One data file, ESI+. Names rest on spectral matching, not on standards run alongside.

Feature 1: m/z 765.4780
strong (>30%): 181.1225 [C11H17O2+] 185.1177 [C10H17O3+] 199.1334 [C11H19O3+]
medium (5-30%): 87.0442 89.0599 101.0713 125.0958 143.0707 [C7H11O3+] 167.1066 [C10H15O2+] 175.0960 199.9662 200.1377 203.1289 [C10H19O4+] 259.0223 369.2268 [C20H33O6+] 383.2442 [C21H35O6+] 506.9748 763.5361
-> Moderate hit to Dinactin, O1C2CCC1C(C)C(=O)OC(CC)CC1CCC(O1)C(C)C(=O)OC(C)CC1CCC(O1)C(C)C(=O)OC(CC)CC1CCC(O1)C(C)C(=O)OC(C)C2; C42H68O12 as [M+H]+. The formula is firmer than the structure. RT 35.5 min.

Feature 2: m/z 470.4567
strong (>30%): 212.2377 [C14H30N+] 226.2535 [C15H32N+] 380.4257 [C26H54N+ loss of C3H6O3]
medium (5-30%): 213.2408 227.2567 240.2692 [C16H34N+] 254.2854 [C17H36N+] 318.2293 381.4291
weak (<5%): 58.0654 [C3H8N+] 69.0697 [C5H9+] 71.0852 [C5H11+] 85.1006 111.1176 198.2210 268.3013 310.3474 [C21H44N+] 382.4351
-> Composition C29H60NO3+; not identified further. RT 38.5 min.

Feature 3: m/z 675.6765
strong (>30%): 321.3162 [C22H41O+] 338.3426 [C22H44NO+]
medium (5-30%): 97.1014 [C7H13+] 303.3055 [C22H39+] 304.3088 322.3197 339.3461
weak (<5%): 83.0860 [C6H11+] 95.0858 111.1171 [C8H15+] 114.0918 198.1857 212.2016 226.2173 254.2487 268.2641 282.2798 611.4291
-> Composition C44H87N2O2+; not identified further. RT 39.2 min.

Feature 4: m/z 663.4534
strong (>30%): 495.2665 [C30H40O4P+] 496.2697 551.3290 [C34H48O4P+]
medium (5-30%): 439.2039 [C26H32O4P+] 497.2731 552.3333 553.3372 607.3926 [C38H56O4P+ loss of C4H8] 608.3947
weak (<5%): 383.1399 [C22H24O4P+] 440.2086 609.3989 661.4671 663.4622 [C42H64O4P+ (precursor)]
-> Neutral formula C42H63O4P ([M+H]+); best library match Tris(2,4-di-tert-butylphenyl)phosphate, SMILES CC(C)(C)c1ccc(OP(=O)(Oc2ccc(C(C)(C)C)cc2C(C)(C)C)Oc2ccc(C(C)(C)C)cc2C(C)(C)C)c(C(C)(C)C)c1. RT 36.6 min.

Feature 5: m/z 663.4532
strong (>30%): 495.2667 [C30H40O4P+] 496.2697 551.3293 [C34H48O4P+]
medium (5-30%): 439.2037 [C26H32O4P+] 440.2065 497.2720 552.3331 553.3358 607.3921 [C38H56O4P+ loss of C4H8] 608.3954 661.4670
weak (<5%): 383.1402 [C22H24O4P+] 663.4612 [C42H64O4P+ (precursor)]
-> Level 2: Tris(2,4-di-tert-butylphenyl)phosphate | C42H63O4P | [M+H]+ | CC(C)(C)c1ccc(OP(=O)(Oc2ccc(C(C)(C)C)cc2C(C)(C)C)Oc2ccc(C(C)(C)C)cc2C(C)(C)C)c(C(C)(C)C)c1. RT 36.5 min.

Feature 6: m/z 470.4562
strong (>30%): 212.2380 [C14H30N+] 226.2532 [C15H32N+] 380.4255 [C26H54N+ loss of C3H6O3]
medium (5-30%): 69.0697 [C5H9+] 71.0857 [C5H11+] 213.2410 227.2563 240.2688 [C16H34N+] 254.2846 [C17H36N+] 318.2298 381.4297 382.4337
weak (<5%): 58.0652 [C3H8N+] 85.1014 97.1018 [C7H13+] 282.3159 310.3474 [C21H44N+] 319.2323
-> Composition C29H60NO3+; not identified further. RT 38.6 min.

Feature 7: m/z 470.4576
strong (>30%): 212.2381 [C14H30N+] 226.2536 [C15H32N+] 380.4260 [C26H54N+ loss of C3H6O3] 381.4290
medium (5-30%): 58.0651 [C3H8N+] 69.0699 [C5H9+] 71.0858 [C5H11+] 213.2414 227.2568 240.2680 [C16H34N+] 254.2844 [C17H36N+] 310.3484 [C21H44N+] 382.4342
weak (<5%): 83.0855 85.1012 [C6H13+] 198.2213 318.2279 324.3643
-> Composition C29H60NO3+; not identified further. RT 38.4 min.

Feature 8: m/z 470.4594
strong (>30%): 212.2380 [C14H30N+] 226.2533 [C15H32N+] 380.4259 [C26H54N+ loss of C3H6O3]
medium (5-30%): 71.0853 [C5H11+] 213.2409 227.2565 240.2691 [C16H34N+] 254.2850 [C17H36N+] 318.2293 381.4294
weak (<5%): 58.0651 [C3H8N+] 69.0697 83.0853 85.1013 [C6H13+] 198.2209 241.2722 319.2314 382.4334
-> Composition C29H60NO3+; not identified further. RT 38.9 min.

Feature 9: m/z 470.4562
strong (>30%): 212.2380 [C14H30N+] 226.2536 [C15H32N+] 380.4259 [C26H54N+ loss of C3H6O3] 381.4292
medium (5-30%): 58.0651 [C3H8N+] 69.0700 [C5H9+] 71.0854 [C5H11+] 213.2403 227.2566 240.2695 [C16H34N+] 254.2844 [C17H36N+] 318.2288
weak (<5%): 83.0850 [C6H11+] 85.1010 [C6H13+] 198.2221 282.3167 310.3484 [C21H44N+] 382.4315
-> Composition C29H60NO3+; not identified further. RT 38.5 min.

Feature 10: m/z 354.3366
strong (>30%): 280.2634 [C18H34NO+ loss of C4H10O] 354.3379 [C22H44NO2+ (precursor)]
medium (5-30%): 57.0730 83.0849 [C6H11+] 93.0700 [C7H9+] 97.1016 [C7H13+] 109.1013 [C8H13+] 111.1167 [C8H15+] 119.0850 [C9H11+] 154.1224 [C9H16NO+] 177.1682 228.1976 229.1973 242.2114 [C14H28NO2+] 251.2054 280.1421 281.2660 298.2738 [C18H36NO2+ loss of C4H8]
-> Composition C22H44NO2+; not identified further. RT 38.0 min.

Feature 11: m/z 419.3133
strong (>30%): 307.1888 [C16H28NaO4+] 419.3144 [C24H44NaO4+ (precursor)]
medium (5-30%): 195.0636 [C8H12NaO4+] 240.2695 308.1924
weak (<5%): 69.0707 [C5H9+] 71.0847 90.9761 106.9719 111.1168 [C8H15+] 149.0232 241.2725 242.2482 251.0820 291.1937 [C16H28NaO3+] 375.2134 417.2462 417.2937
-> Ion C24H44NaO4+, likely [M+Na]+ of C24H44O4; structure open. RT 35.8 min.
Possible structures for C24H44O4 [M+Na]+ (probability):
  bis(2-ethylhexyl) cyclohexane-1,2-dicarboxylate, CCCCC(CC)COC(=O)C1CCCCC1C(=O)OCC(CC)CCCC: 17%
  bis(2-ethylhexyl) cyclohexane-1,4-dicarboxylate, CCCCC(CC)COC(=O)C1CCC(C(=O)OCC(CC)CCCC)CC1: 12%
  2-O-(2-ethylhexyl) 1-O-octyl cyclohexane-1,2-dicarboxylate, CCCCCCCCOC(=O)C1CCCCC1C(=O)OCC(CC)CCCC: 4%
  not listed: 67%

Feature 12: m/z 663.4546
strong (>30%): 495.2667 [C30H40O4P+] 496.2704 551.3293 [C34H48O4P+]
medium (5-30%): 439.2042 [C26H32O4P+] 440.2080 497.2731 552.3329 553.3365 607.3922 [C38H56O4P+ loss of C4H8] 608.3939
weak (<5%): 383.1409 [C22H24O4P+] 609.3986 661.4659 663.4595 [C42H64O4P+ (precursor)]
-> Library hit: Tris(2,4-di-tert-butylphenyl)phosphate; C42H63O4P; [M+H]+; O(c1ccc(C(C)(C)C)cc1C(C)(C)C)P(=O)(Oc1ccc(C(C)(C)C)cc1C(C)(C)C)Oc1ccc(C(C)(C)C)cc1C(C)(C)C. Regioisomers cannot be ruled out by MS2. RT 36.6 min.

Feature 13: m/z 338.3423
strong (>30%): 69.0698 [C5H9+] 81.0700 [C6H9+] 83.0856 [C6H11+] 97.1013 [C7H13+]
medium (5-30%): 71.0862 [C5H11+] 95.0857 [C7H11+] 100.0759 [C5H10NO+] 107.0851 [C8H11+] 109.1010 [C8H13+] 111.0810 [C7H11O+] 111.1163 [C8H15+] 114.0914 [C6H12NO+] 135.1174 [C10H15+] 139.1116 [C9H15O+] 256.2639 296.3326 303.3054 [C22H39+ loss of H2O + NH3] 338.3419 [C22H44NO+ (precursor)]
-> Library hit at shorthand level: FA 22:1 amide | C22H43NO | [M+H]+. Double-bond position and branching are not determined. RT 39.0 min.

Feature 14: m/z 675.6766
strong (>30%): 321.3162 [C22H41O+] 338.3427 [C22H44NO+]
medium (5-30%): 97.1014 [C7H13+] 303.3055 [C22H39+] 304.3091 322.3198 339.3457 611.4301
weak (<5%): 71.0854 83.0859 [C6H11+] 85.1013 95.0858 111.1171 [C8H15+] 198.1854 212.2025 240.2329 254.2480 [C16H32NO+] 268.2647
-> Composition C44H87N2O2+; not identified further. RT 39.1 min.

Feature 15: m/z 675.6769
strong (>30%): 321.3159 [C22H41O+] 338.3425 [C22H44NO+]
medium (5-30%): 97.1014 [C7H13+] 303.3055 [C22H39+] 304.3093 322.3199 339.3461
weak (<5%): 83.0858 [C6H11+] 95.0857 109.1015 111.1173 [C8H15+] 125.1325 212.2012 226.2172 240.2329 254.2484 268.2642 340.3495
-> Composition C44H87N2O2+; not identified further. Class: Fatty Acyls. RT 39.1 min.

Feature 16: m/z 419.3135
strong (>30%): 419.3141 [C24H44NaO4+ (precursor)]
medium (5-30%): 240.2690 307.1888 [C16H28NaO4+] 308.1922
weak (<5%): 90.9760 115.0872 149.0229 195.0621 241.2737 249.0934 249.1483 291.1941 [C16H28NaO3+] 361.1988 377.2317 379.2975 379.3373 404.2487 417.3333
-> Ion C24H44NaO4+, likely [M+Na]+ of C24H44O4; structure open. RT 35.7 min.
Possible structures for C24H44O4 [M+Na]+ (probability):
  bis(2-ethylhexyl) cyclohexane-1,2-dicarboxylate, CCCCC(CC)COC(=O)C1CCCCC1C(=O)OCC(CC)CCCC: 17%
  bis(2-ethylhexyl) cyclohexane-1,4-dicarboxylate, CCCCC(CC)COC(=O)C1CCC(C(=O)OCC(CC)CCCC)CC1: 12%
  2-O-(2-ethylhexyl) 1-O-octyl cyclohexane-1,2-dicarboxylate, CCCCCCCCOC(=O)C1CCCCC1C(=O)OCC(CC)CCCC: 4%
  not listed: 67%

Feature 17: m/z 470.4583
strong (>30%): 212.2379 [C14H30N+] 226.2535 [C15H32N+] 380.4258 [C26H54N+ loss of C3H6O3] 381.4290
medium (5-30%): 71.0855 [C5H11+] 213.2415 227.2559 240.2685 [C16H34N+] 254.2843 [C17H36N+] 318.2295
weak (<5%): 58.0649 69.0698 [C5H9+] 83.0854 85.1010 [C6H13+] 198.2213 [C13H28N+] 268.3006 319.2324 382.4317
-> Composition C29H60NO3+; not identified further. RT 38.9 min.

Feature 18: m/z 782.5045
strong (>30%): 185.1175 [C10H17O3+] 199.1331 [C11H19O3+] 383.2433 [C21H35O6+]
medium (5-30%): 143.0706 [C7H11O3+] 167.1070 [C10H15O2+] 181.1225 [C11H17O2+] 186.1207 200.1366 365.2331 [C21H33O5+] 369.2274 [C20H33O6+] 384.2469 782.5065 [C42H72NO12+ (precursor)]
weak (<5%): 125.0960 182.1257 203.1279 [C10H19O4+] 366.2356 385.2500 567.3539
-> Composition C42H72NO12+; not identified further. RT 35.4 min.

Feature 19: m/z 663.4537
strong (>30%): 495.2669 [C30H40O4P+] 496.2694 551.3292 [C34H48O4P+]
medium (5-30%): 439.2036 [C26H32O4P+] 497.2736 552.3325 607.3914 [C38H56O4P+ loss of C4H8] 608.3945
weak (<5%): 383.1403 [C22H24O4P+] 440.2079 553.3339 661.4664
-> [M+H]+, C42H63O4P, CC(C)(C)c1ccc(OP(=O)(Oc2ccc(C(C)(C)C)cc2C(C)(C)C)Oc2ccc(C(C)(C)C)cc2C(C)(C)C)c(C(C)(C)C)c1, Tris(2,4-di-tert-butylphenyl)phosphate [level 2]. RT 36.6 min.

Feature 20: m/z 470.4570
strong (>30%): 212.2378 [C14H30N+] 226.2532 [C15H32N+] 380.4260 [C26H54N+ loss of C3H6O3]
medium (5-30%): 71.0856 [C5H11+] 85.1013 [C6H13+] 213.2413 227.2570 240.2693 [C16H34N+] 254.2842 [C17H36N+] 318.2291 381.4292 382.4339
weak (<5%): 58.0650 [C3H8N+] 69.0700 97.1012 198.2222 310.3459 319.2328
-> Composition C29H60NO3+; not identified further. RT 38.9 min.

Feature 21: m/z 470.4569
strong (>30%): 212.2378 [C14H30N+] 226.2530 [C15H32N+] 380.4261 [C26H54N+ loss of C3H6O3] 381.4294
medium (5-30%): 58.0649 [C3H8N+] 71.0856 [C5H11+] 213.2407 227.2576 240.2692 [C16H34N+] 254.2848 [C17H36N+] 318.2283 382.4334
weak (<5%): 69.0700 [C5H9+] 85.1013 97.1015 111.1166 198.2226 310.3465
-> Composition C29H60NO3+; not identified further. RT 38.7 min.

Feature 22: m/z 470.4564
strong (>30%): 212.2376 [C14H30N+] 226.2535 [C15H32N+] 380.4259 [C26H54N+ loss of C3H6O3] 381.4296
medium (5-30%): 58.0652 [C3H8N+] 71.0855 [C5H11+] 85.1011 [C6H13+] 213.2408 227.2568 240.2687 [C16H34N+] 254.2845 [C17H36N+] 318.2289 382.4322
weak (<5%): 69.0701 [C5H9+] 83.0855 198.2225 282.3152 319.2325
-> Composition C29H60NO3+; not identified further. RT 38.8 min.

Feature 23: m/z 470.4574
strong (>30%): 212.2381 [C14H30N+] 226.2536 [C15H32N+] 380.4258 [C26H54N+ loss of C3H6O3]
medium (5-30%): 58.0654 [C3H8N+] 71.0854 [C5H11+] 85.1013 [C6H13+] 213.2405 227.2560 240.2694 [C16H34N+] 254.2846 [C17H36N+] 381.4296
weak (<5%): 83.0855 [C6H11+] 97.1014 282.3177 296.3321 310.3473 [C21H44N+] 318.2299 382.4347
-> Composition C29H60NO3+; not identified further. RT 38.3 min.

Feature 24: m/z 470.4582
strong (>30%): 212.2379 [C14H30N+] 226.2538 [C15H32N+] 380.4263 [C26H54N+ loss of C3H6O3] 381.4299
medium (5-30%): 58.0655 [C3H8N+] 69.0703 [C5H9+] 71.0854 [C5H11+] 85.1014 [C6H13+] 213.2412 227.2571 240.2693 [C16H34N+] 254.2847 [C17H36N+] 310.3478 [C21H44N+] 382.4345
weak (<5%): 198.2220 [C13H28N+] 318.2292 324.3640 378.4108
-> Composition C29H60NO3+; not identified further. RT 38.3 min.

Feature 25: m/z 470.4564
strong (>30%): 212.2379 [C14H30N+] 226.2534 [C15H32N+] 380.4259 [C26H54N+ loss of C3H6O3] 381.4293
medium (5-30%): 71.0853 [C5H11+] 83.0852 [C6H11+] 213.2403 240.2689 [C16H34N+] 254.2848 [C17H36N+] 318.2290 382.4344
weak (<5%): 58.0651 69.0698 [C5H9+] 85.1015 97.1011 111.1169 227.2567 319.2307
-> Composition C29H60NO3+; not identified further. RT 38.9 min.

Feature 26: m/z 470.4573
strong (>30%): 212.2378 [C14H30N+] 226.2534 [C15H32N+] 380.4256 [C26H54N+ loss of C3H6O3] 381.4297
medium (5-30%): 58.0651 [C3H8N+] 69.0699 [C5H9+] 71.0855 [C5H11+] 85.1010 [C6H13+] 213.2415 227.2565 240.2691 [C16H34N+] 254.2849 [C17H36N+] 318.2294
weak (<5%): 97.1015 198.2224 [C13H28N+] 282.3158 310.3470 382.4329
-> Composition C29H60NO3+; not identified further. RT 38.5 min.

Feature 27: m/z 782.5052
strong (>30%): 185.1176 [C10H17O3+] 199.1333 [C11H19O3+] 383.2438 [C21H35O6+]
medium (5-30%): 143.0707 [C7H11O3+] 167.1069 [C10H15O2+] 181.1228 [C11H17O2+] 186.1210 200.1368 365.2333 [C21H33O5+] 369.2278 [C20H33O6+] 384.2471 782.5063 [C42H72NO12+ (precursor)]
weak (<5%): 125.0963 182.1267 203.1281 [C10H19O4+] 351.2166 370.2300 385.2493
-> Composition C42H72NO12+; not identified further. RT 35.5 min.

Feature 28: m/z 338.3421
strong (>30%): 69.0698 [C5H9+] 71.0857 [C5H11+] 81.0701 [C6H9+] 83.0855 [C6H11+] 95.0859 [C7H11+] 97.1015 [C7H13+] 111.1168 [C8H15+] 121.1014 [C9H13+]
medium (5-30%): 67.0542 [C5H7+] 85.1014 [C6H13+] 93.0697 [C7H9+] 97.0652 [C6H9O+] 100.0758 [C5H10NO+] 107.0856 [C8H11+] 109.1015 [C8H13+] 111.0805 [C7H11O+] 114.0915 [C6H12NO+] 135.1172 [C10H15+]
-> Composition C22H44NO+; not identified further. RT 39.1 min.

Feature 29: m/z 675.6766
strong (>30%): 321.3160 [C22H41O+] 338.3424 [C22H44NO+]
medium (5-30%): 97.1013 [C7H13+] 303.3054 [C22H39+] 304.3090 322.3194 339.3458
weak (<5%): 81.0700 83.0856 [C6H11+] 95.0857 109.1016 111.1172 [C8H15+] 114.0917 135.1171 198.1855 212.2015 226.2175 254.2485
-> Composition C44H87N2O2+; not identified further. RT 39.2 min.

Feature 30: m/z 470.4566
strong (>30%): 212.2380 [C14H30N+] 226.2533 [C15H32N+] 380.4253 [C26H54N+ loss of C3H6O3] 381.4286
medium (5-30%): 58.0653 [C3H8N+] 71.0855 [C5H11+] 213.2412 227.2569 240.2691 [C16H34N+] 254.2853 [C17H36N+] 318.2290
weak (<5%): 69.0696 83.0860 97.1015 198.2220 310.3485 319.2321 382.4350
-> Composition C29H60NO3+; not identified further. RT 38.8 min.

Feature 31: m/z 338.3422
strong (>30%): 69.0698 [C5H9+] 71.0857 [C5H11+] 81.0700 [C6H9+] 83.0856 [C6H11+] 95.0858 [C7H11+] 97.1012 [C7H13+]
medium (5-30%): 85.1010 [C6H13+] 93.0702 [C7H9+] 97.0655 [C6H9O+] 100.0760 [C5H10NO+] 107.0850 [C8H11+] 109.1014 [C8H13+] 111.1177 [C8H15+] 114.0916 [C6H12NO+] 121.1012 [C9H13+] 256.2633 303.3050 [C22H39+ loss of H2O + NH3] 338.3420 [C22H44NO+ (precursor)]
-> FA 22:1 amide, C22H43NO, [M+H]+ (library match). RT 39.0 min.

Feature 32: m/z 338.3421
strong (>30%): 69.0699 [C5H9+] 71.0854 [C5H11+] 81.0699 [C6H9+] 83.0857 [C6H11+] 95.0855 [C7H11+] 97.1012 [C7H13+] 100.0759 [C5H10NO+] 109.1012 [C8H13+] 111.1171 [C8H15+] 114.0919 [C6H12NO+] 135.1168 [C10H15+]
medium (5-30%): 85.1011 [C6H13+] 107.0859 [C8H11+] 111.0806 [C7H11O+] 121.1017 [C9H13+] 125.0963 [C8H13O+] 303.3058 [C22H39+ loss of H2O + NH3] 338.3426 [C22H44NO+ (precursor)]
-> Lipid FA 22:1 amide (C22H43NO, [M+H]+), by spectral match. The chain is known only by its carbons and double bonds. RT 39.0 min.

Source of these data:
MS platform: maXis
Preparation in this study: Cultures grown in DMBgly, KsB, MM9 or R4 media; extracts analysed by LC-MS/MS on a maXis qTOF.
Run details: run type: medium control; medium: KsB
Dataset: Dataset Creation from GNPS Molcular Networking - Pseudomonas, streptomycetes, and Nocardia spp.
